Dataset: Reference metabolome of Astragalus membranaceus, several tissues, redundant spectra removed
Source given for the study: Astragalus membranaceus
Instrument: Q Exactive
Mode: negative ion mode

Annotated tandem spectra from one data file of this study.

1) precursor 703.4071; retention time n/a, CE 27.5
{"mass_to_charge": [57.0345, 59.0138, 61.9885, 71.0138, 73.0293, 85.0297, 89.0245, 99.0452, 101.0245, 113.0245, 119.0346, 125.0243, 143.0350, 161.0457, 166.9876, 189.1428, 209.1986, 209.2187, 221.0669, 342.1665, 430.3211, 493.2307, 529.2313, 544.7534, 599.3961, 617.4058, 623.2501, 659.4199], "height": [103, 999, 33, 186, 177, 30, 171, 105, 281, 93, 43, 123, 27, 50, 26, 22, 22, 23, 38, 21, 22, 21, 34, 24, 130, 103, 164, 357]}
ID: Ion C39H59O11-, likely [M-H]- of C39H60O11; structure open.

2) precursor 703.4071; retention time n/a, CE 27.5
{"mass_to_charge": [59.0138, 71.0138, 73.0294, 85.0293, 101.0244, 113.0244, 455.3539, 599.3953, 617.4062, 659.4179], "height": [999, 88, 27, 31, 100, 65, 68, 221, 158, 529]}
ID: Main product ions: 659.4179 C38H59O9-, 617.4062 C36H57O8-, 599.3953 C36H55O7-, 59.0138 C2H3O2-. Ion C39H59O11-, likely [M-H]- of C39H60O11; structure open.

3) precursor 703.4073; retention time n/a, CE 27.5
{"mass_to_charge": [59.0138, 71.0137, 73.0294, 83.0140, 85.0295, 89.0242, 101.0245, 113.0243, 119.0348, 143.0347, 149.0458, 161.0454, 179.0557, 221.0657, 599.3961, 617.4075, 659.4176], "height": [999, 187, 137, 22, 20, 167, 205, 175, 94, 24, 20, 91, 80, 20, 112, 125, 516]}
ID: Ion C39H59O11-, likely [M-H]- of C39H60O11; structure open.

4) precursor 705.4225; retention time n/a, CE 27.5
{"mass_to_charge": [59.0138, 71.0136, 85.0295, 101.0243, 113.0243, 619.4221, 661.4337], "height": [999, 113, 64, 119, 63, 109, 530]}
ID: Fragment formulas: 661.4337 C38H61O9-, 101.0243 C4H5O3-, 71.0136 C3H3O2-, 59.0138 C2H3O2-. Ion C39H61O11-, likely [M-H]- of C39H62O11; structure open.

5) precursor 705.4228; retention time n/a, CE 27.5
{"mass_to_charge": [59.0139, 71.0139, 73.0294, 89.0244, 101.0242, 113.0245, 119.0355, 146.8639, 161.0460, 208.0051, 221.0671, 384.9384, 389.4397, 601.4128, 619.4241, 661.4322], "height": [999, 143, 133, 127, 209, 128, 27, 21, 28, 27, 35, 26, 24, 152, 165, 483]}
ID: Ion C39H61O11-, likely [M-H]- of C39H62O11; structure open.

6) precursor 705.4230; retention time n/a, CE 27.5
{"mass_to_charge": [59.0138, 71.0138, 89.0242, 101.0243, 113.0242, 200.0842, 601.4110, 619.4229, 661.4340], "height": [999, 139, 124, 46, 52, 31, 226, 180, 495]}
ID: Ion C39H61O11-, likely [M-H]- of C39H62O11; structure open.

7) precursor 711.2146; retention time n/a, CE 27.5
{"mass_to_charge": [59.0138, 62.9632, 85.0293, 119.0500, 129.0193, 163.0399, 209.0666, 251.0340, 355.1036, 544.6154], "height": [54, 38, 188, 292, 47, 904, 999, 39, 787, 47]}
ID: Composition C32H39O18-; not identified further.

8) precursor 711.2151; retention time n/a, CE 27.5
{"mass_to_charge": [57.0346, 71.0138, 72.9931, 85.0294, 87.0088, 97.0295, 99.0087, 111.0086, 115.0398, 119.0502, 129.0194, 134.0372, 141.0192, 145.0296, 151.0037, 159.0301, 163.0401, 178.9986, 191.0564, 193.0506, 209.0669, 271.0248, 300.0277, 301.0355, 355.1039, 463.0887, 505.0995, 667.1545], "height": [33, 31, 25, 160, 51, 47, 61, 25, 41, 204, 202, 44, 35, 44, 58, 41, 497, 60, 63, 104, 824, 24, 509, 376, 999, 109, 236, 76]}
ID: Main product ions: 355.1039 C16H19O9-, 301.0355 C15H9O7-, 209.0669 C7H13O7-, 163.0401 C9H7O3-. Composition C32H39O18-; not identified further.

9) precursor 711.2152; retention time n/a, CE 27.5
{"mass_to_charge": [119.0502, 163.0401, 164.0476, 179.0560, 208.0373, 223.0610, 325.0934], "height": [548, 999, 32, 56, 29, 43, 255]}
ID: Composition C32H39O18-; not identified further.

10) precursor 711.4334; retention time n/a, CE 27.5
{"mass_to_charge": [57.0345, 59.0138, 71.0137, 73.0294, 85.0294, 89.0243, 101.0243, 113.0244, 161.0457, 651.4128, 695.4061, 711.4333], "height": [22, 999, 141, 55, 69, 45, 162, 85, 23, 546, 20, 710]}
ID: Composition C38H63O12-; not identified further.

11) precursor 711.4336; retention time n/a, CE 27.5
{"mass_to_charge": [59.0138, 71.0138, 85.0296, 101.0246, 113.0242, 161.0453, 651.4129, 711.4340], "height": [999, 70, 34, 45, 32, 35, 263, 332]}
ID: Composition C38H63O12-; not identified further.

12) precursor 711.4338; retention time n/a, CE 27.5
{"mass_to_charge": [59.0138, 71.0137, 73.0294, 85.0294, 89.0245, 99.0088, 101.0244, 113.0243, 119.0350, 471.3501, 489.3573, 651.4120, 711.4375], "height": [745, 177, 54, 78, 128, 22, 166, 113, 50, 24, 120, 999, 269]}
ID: Main product ions: 651.4120 C36H59O10-, 113.0243 C5H5O3-, 101.0244 C4H5O3-, 89.0245 C3H5O3-, 71.0137 C3H3O2-, 59.0138 C2H3O2-. Composition C38H63O12-; not identified further.

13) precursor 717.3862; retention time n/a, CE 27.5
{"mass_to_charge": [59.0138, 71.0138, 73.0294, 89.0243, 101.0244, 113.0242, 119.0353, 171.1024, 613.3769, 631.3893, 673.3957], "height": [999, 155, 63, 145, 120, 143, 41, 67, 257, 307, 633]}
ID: Fragment formulas: 673.3957 C38H57O10-, 613.3769 C36H53O8-, 113.0242 C5H5O3-, 89.0243 C3H5O3-, 71.0138 C3H3O2-, 59.0138 C2H3O2-. Ion C39H57O12-, likely [M-H]- of C39H58O12; structure open.

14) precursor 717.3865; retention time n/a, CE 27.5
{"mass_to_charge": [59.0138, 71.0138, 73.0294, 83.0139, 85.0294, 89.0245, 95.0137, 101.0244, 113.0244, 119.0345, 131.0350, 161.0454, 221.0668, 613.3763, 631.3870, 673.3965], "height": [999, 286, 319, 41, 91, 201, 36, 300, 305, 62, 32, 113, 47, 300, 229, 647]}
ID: Fragment formulas: 673.3965 C38H57O10-, 59.0138 C2H3O2-. Ion C39H57O12-, likely [M-H]- of C39H58O12; structure open.

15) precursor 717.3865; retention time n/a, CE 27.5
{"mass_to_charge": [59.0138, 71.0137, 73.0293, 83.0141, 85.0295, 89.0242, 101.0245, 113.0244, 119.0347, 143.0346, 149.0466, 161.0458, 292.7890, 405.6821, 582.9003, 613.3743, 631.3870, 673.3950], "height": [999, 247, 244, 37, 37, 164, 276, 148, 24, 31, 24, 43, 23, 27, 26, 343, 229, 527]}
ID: Ion C39H57O12-, likely [M-H]- of C39H58O12; structure open.

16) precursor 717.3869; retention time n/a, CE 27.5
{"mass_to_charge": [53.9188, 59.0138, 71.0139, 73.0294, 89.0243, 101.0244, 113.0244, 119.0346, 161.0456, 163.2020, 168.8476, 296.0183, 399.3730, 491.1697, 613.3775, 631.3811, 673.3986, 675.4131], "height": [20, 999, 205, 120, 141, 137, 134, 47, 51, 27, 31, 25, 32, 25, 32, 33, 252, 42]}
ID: Fragment formulas: 673.3986 C38H57O10-, 59.0138 C2H3O2-. Ion C39H57O12-, likely [M-H]- of C39H58O12; structure open.

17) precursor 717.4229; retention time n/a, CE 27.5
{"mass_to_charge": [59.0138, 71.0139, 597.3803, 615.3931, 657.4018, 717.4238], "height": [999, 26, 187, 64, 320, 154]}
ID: Composition C40H61O11-; not identified further.

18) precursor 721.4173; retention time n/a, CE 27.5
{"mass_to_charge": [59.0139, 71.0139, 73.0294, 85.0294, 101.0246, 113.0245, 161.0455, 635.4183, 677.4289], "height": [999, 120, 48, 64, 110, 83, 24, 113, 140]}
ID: Ion C39H61O12-, likely [M-H]- of C39H62O12; structure open.

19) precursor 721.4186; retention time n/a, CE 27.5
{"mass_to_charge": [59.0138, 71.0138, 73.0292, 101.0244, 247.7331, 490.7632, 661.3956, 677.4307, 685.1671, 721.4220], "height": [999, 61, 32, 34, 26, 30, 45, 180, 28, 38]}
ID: Ion C39H61O12-, likely [M-H]- of C39H62O12; structure open.

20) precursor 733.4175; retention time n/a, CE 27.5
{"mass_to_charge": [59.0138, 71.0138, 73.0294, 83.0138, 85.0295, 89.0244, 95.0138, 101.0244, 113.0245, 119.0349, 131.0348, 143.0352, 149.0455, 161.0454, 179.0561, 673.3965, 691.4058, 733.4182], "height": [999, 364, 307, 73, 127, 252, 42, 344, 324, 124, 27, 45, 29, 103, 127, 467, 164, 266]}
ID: Peaks explained: 673.3965 C38H57O10-, 71.0138 C3H3O2-, 59.0138 C2H3O2-. Composition C40H61O12-; not identified further.

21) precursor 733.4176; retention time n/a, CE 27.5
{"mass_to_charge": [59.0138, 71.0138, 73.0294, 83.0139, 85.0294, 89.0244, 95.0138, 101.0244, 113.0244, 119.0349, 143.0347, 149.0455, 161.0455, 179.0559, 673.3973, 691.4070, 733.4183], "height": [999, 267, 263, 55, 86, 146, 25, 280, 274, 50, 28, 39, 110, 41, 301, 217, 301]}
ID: Main product ions: 673.3973 C38H57O10-, 113.0244 C5H5O3-, 101.0244 C4H5O3-, 59.0138 C2H3O2-. Composition C40H61O12-; not identified further.

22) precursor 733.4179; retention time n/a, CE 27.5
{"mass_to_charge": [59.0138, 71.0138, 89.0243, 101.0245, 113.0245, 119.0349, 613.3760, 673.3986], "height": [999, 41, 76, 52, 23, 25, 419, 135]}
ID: Composition C40H61O12-; not identified further.
